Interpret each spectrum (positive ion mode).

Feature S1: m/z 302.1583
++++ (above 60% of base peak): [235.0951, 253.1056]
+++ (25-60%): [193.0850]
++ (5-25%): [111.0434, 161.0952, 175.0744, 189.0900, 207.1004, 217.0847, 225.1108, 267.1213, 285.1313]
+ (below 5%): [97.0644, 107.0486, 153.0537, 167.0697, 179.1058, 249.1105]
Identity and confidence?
C14H24NO6+; most likely C14H20O6 as [M+NH4]+. No structure assigned. (p = 0.99). Retention 276 s.

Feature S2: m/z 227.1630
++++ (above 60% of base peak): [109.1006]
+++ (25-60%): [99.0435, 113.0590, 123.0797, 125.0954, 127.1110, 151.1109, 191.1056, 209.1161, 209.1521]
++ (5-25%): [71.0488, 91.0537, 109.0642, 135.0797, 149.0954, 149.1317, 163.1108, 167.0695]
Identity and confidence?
Ion formula C13H23O3+; adduct and structure open. (p = 1.00). Retention 277 s.

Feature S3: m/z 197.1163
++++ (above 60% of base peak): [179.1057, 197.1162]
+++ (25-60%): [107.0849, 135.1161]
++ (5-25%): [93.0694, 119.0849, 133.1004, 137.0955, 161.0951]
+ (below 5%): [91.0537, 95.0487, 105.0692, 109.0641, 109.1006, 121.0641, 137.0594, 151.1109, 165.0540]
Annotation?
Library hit: Loliolide; C11H16O3; [M+H]+; CC1(C)CC(O)CC2(C)OC(=O)C=C12. Retention 276 s.

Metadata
Source given for the study: environmental samples
Run details: method: laboratory 30; material: algae extract 15% in marine DOM; extract: PPL solid-phase extraction
Data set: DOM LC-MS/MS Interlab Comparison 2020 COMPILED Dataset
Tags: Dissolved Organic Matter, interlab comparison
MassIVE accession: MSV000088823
